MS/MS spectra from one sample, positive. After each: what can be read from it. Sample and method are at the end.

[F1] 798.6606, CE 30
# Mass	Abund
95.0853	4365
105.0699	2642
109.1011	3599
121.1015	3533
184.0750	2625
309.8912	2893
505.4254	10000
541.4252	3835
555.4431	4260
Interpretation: The ion is C50H88NO6+. Likely class: Glycerolipids. tR 1147 s.
Fragment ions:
  m/z 541.4252 C35H57O4+
  m/z 505.4254 C32H57O4+
  m/z 184.0750 C12H10NO+
  m/z 121.1015 C9H13+
  m/z 109.1011 C8H13+
  m/z 105.0699 C8H9+
  m/z 95.0853 C7H11+

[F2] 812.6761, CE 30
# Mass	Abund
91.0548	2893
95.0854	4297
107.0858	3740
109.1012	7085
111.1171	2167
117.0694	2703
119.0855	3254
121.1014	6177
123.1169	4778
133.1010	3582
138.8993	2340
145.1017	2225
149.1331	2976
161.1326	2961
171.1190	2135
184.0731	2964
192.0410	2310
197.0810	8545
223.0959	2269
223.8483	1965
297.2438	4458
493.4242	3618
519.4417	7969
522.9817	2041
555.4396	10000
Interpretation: The ion is C51H90NO6+. Likely class: Glycerolipids. tR 1173 s.
Fragment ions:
  m/z 555.4396 C36H59O4+
  m/z 519.4417 C36H57NO+•
  m/z 493.4242 C31H57O4+
  m/z 297.2438 C21H31N+•
  m/z 223.0959 C12H15O4+
  m/z 197.0810 C10H13O4+
  m/z 192.0410 C10H8O4+•
  m/z 184.0731 C9H12O4+•
  m/z 161.1326 C12H17+
  m/z 149.1331 C11H17+
  m/z 145.1017 C11H13+
  m/z 133.1010 C10H13+
  m/z 123.1169 C9H15+
  m/z 121.1014 C9H13+
  m/z 119.0855 C9H11+
  m/z 117.0694 C9H9+
  m/z 111.1171 C8H15+
  m/z 109.1012 C8H13+
  m/z 107.0858 C8H11+
  m/z 95.0854 C7H11+
  m/z 91.0548 C7H7+

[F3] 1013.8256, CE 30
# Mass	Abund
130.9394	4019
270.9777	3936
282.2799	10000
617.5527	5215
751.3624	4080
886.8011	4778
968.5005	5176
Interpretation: Unknown. tR 1147 s.

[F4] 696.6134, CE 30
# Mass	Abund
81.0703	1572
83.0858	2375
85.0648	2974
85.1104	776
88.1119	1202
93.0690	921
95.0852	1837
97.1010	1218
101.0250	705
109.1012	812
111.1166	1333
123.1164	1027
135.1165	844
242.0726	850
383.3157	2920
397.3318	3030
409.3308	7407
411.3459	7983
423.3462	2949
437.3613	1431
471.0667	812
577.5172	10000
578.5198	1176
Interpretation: The ion is C42H82NO6+. Likely class: Glycerolipids. tR 1146 s.
Fragment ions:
  m/z 577.5172 C37H69O4+
  m/z 437.3613 C27H49O4+
  m/z 423.3462 C26H47O4+
  m/z 411.3459 C25H47O4+
  m/z 409.3308 C25H45O4+
  m/z 383.3157 C23H43O4+
  m/z 135.1165 C10H15+
  m/z 123.1164 C9H15+
  m/z 111.1166 C8H15+
  m/z 109.1012 C8H13+
  m/z 97.1010 C7H13+
  m/z 95.0852 C7H11+
  m/z 93.0690 C7H9+
  m/z 85.0648 C5H9O+
  m/z 83.0858 C6H11+
  m/z 81.0703 C6H9+

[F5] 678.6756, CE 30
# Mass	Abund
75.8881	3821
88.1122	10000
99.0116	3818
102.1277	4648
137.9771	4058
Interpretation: The ion is C44H88NO3+. tR 1178 s.
Fragment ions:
  m/z 102.1277 C6H16N+
  m/z 88.1122 C5H14N+

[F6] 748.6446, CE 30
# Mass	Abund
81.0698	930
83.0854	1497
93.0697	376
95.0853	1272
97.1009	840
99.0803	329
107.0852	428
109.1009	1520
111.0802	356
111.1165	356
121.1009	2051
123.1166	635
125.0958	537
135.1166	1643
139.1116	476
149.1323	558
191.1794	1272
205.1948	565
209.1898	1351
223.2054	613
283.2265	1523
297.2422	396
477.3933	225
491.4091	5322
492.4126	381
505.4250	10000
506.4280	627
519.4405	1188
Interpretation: [M+NH4]+ of TG 43:3, C46H82O6 (rule-based lipid annotation). tR 1157 s.
Fragment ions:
  m/z 519.4405 C33H59O4+
  m/z 505.4250 C32H57O4+
  m/z 491.4091 C31H55O4+
  m/z 283.2265 C17H31O3+
  m/z 223.2054 C15H27O+
  m/z 209.1898 C14H25O+
  m/z 205.1948 C15H25+
  m/z 191.1794 C14H23+
  m/z 149.1323 C11H17+
  m/z 139.1116 C9H15O+
  m/z 135.1166 C10H15+
  m/z 125.0958 C8H13O+
  m/z 123.1166 C9H15+
  m/z 121.1009 C9H13+
  m/z 109.1009 C8H13+
  m/z 107.0852 C8H11+
  m/z 97.1009 C7H13+
  m/z 95.0853 C7H11+
  m/z 83.0854 C6H11+
  m/z 81.0698 C6H9+

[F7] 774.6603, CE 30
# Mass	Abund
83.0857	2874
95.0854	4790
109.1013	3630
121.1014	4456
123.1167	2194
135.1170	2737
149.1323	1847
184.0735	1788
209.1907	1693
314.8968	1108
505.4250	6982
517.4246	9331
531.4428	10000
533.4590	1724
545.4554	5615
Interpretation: triacylglycerol; TG 45:4; C48H84O6; [M+NH4]+. tR 1165 s.
Fragment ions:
  m/z 545.4554 C35H61O4+
  m/z 517.4246 C33H57O4+
  m/z 505.4250 C32H57O4+
  m/z 209.1907 C14H25O+
  m/z 149.1323 C11H17+
  m/z 135.1170 C10H15+
  m/z 123.1167 C9H15+
  m/z 121.1014 C9H13+
  m/z 109.1013 C8H13+
  m/z 95.0854 C7H11+
  m/z 83.0857 C6H11+

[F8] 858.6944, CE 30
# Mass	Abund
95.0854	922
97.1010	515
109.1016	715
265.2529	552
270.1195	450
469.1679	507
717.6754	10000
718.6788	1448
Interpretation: PE 44:1, C49H96NO8P, [M+H]+; phosphatidylethanolamine by its class-specific fragments. tR 1182 s.
Fragment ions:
  m/z 717.6754 C47H89O4+
  m/z 265.2529 C18H33O+
  m/z 109.1016 C8H13+
  m/z 97.1010 C7H13+
  m/z 95.0854 C7H11+

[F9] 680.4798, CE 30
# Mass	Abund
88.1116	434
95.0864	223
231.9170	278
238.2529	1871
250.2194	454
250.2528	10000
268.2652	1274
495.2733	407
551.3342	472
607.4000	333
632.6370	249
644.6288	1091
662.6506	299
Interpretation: The ion is C42H67NO4P+. Another ion of the same compound would help confirm this. tR 1151 s.
Fragment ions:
  m/z 250.2528 C17H32N+
  m/z 238.2529 C16H32N+

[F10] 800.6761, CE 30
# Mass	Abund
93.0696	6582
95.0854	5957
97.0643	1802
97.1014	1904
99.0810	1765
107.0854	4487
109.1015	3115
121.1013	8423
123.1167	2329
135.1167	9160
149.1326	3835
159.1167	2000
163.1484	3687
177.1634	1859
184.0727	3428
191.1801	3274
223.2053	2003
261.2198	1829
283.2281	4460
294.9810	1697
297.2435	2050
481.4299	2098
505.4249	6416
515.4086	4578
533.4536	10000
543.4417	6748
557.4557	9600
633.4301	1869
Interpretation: Level 3: TG 47:5 | C50H86O6 | [M+NH4]+. tR 1179 s.
Fragment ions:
  m/z 557.4557 C36H61O4+
  m/z 515.4086 C33H55O4+
  m/z 505.4249 C32H57O4+
  m/z 283.2281 C20H29N+•
  m/z 223.2053 C15H27O+
  m/z 191.1801 C14H23+
  m/z 177.1634 C13H21+
  m/z 163.1484 C12H19+
  m/z 159.1167 C12H15+
  m/z 149.1326 C11H17+
  m/z 135.1167 C10H15+
  m/z 123.1167 C9H15+
  m/z 121.1013 C9H13+
  m/z 109.1015 C8H13+
  m/z 107.0854 C8H11+
  m/z 99.0810 C6H11O+
  m/z 97.1014 C7H13+
  m/z 97.0643 C6H9O+
  m/z 95.0854 C7H11+
  m/z 93.0696 C7H9+

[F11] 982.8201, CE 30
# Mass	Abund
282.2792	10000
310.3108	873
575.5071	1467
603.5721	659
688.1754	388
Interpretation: Not annotated. tR 1175 s.

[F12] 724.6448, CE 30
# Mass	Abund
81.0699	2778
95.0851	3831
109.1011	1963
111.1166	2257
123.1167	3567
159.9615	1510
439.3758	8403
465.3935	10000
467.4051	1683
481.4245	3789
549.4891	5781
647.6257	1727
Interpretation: triacylglycerol; TG 41:1; C44H82O6; [M+NH4]+. tR 1178 s.
Fragment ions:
  m/z 481.4245 C30H57O4+
  m/z 465.3935 C29H53O4+
  m/z 123.1167 C9H15+
  m/z 111.1166 C8H15+
  m/z 109.1011 C8H13+
  m/z 95.0851 C7H11+
  m/z 81.0699 C6H9+

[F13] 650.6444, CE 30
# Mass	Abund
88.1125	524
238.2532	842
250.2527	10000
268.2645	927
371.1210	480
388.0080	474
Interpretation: C42H84NO3+; most likely C42H83NO3 as [M+H]+. No structure assigned. Likely class: Sphingolipids. tR 1150 s.
Fragment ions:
  m/z 250.2527 C17H32N+
  m/z 238.2532 C16H32N+
  m/z 88.1125 C5H14N+

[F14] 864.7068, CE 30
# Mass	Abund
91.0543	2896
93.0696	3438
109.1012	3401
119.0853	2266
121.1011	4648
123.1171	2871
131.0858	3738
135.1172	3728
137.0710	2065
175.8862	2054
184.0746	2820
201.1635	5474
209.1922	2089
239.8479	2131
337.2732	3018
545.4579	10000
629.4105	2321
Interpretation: The ion is C55H94NO6+. Likely class: Glycerolipids. tR 1180 s.
Fragment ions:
  m/z 545.4579 C38H59NO+•
  m/z 337.2732 C21H37O3+
  m/z 201.1635 C15H21+
  m/z 184.0746 C12H10NO+
  m/z 135.1172 C10H15+
  m/z 131.0858 C10H11+
  m/z 123.1171 C9H15+
  m/z 121.1011 C9H13+
  m/z 119.0853 C9H11+
  m/z 109.1012 C8H13+
  m/z 93.0696 C7H9+
  m/z 91.0543 C7H7+

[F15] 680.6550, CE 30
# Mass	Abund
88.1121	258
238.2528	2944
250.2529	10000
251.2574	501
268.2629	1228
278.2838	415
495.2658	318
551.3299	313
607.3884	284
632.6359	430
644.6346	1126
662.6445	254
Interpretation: C43H86NO4+; most likely C43H85NO4 as [M+H]+. No structure assigned. Likely class: Sphingolipids. tR 1147 s.
Fragment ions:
  m/z 644.6346 C43H82NO2+ (loss of 2 H2O)
  m/z 278.2838 C19H36N+
  m/z 268.2629 C17H34NO+
  m/z 250.2529 C17H32N+
  m/z 238.2528 C16H32N+

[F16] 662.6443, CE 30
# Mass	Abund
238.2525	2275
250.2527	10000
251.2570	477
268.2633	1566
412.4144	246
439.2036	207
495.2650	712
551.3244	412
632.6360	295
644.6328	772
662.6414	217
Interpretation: C43H84NO3+; most likely C43H83NO3 as [M+H]+. No structure assigned. Likely class: Sphingolipids. tR 1148 s.
Fragment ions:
  m/z 662.6414 precursor
  m/z 644.6328 C43H82NO2+ (loss of H2O)
  m/z 268.2633 C17H34NO+
  m/z 250.2527 C17H32N+
  m/z 238.2525 C16H32N+

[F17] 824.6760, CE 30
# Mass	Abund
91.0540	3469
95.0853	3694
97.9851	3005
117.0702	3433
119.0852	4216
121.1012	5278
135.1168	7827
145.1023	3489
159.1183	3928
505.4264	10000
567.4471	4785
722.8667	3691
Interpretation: The ion is C52H90NO6+. Likely class: Glycerolipids. tR 1163 s.
Fragment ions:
  m/z 567.4471 C33H61NO6+•
  m/z 505.4264 C35H55NO+•
  m/z 135.1168 C10H15+
  m/z 121.1012 C9H13+
  m/z 119.0852 C9H11+
  m/z 117.0702 C9H9+
  m/z 95.0853 C7H11+
  m/z 91.0540 C7H7+

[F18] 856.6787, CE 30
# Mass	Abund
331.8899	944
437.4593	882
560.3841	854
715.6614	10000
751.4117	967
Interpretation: Lipid: PE 44:2 (C49H94NO8P, [M+H]+). tR 1154 s.

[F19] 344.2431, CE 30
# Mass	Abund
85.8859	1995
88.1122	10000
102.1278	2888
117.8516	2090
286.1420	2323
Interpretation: The ion is C18H34NO5+. tR 1149 s.
Fragment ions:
  m/z 102.1278 C6H16N+
  m/z 88.1122 C5H14N+

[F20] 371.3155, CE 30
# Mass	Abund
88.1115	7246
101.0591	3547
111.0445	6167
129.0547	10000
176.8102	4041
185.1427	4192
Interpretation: The ion is C22H43O4+. tR 1152 s.
Fragment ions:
  m/z 129.0547 C6H9O3+
  m/z 111.0445 C6H7O2+
  m/z 101.0591 C5H9O2+

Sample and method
Source: Caenorhabditis elegans
Instrument: Thermo Orbitrap ID-X Tribrid
Sample: material: whole worms (day 1 adults); genotype: osm-8(dr170) mutant; method: positive mode lipidomics, C18; time: day 1 adult; medium: NGM plates with OP50, 51 mM NaCl; sample source: C.Elegans tissue
Title: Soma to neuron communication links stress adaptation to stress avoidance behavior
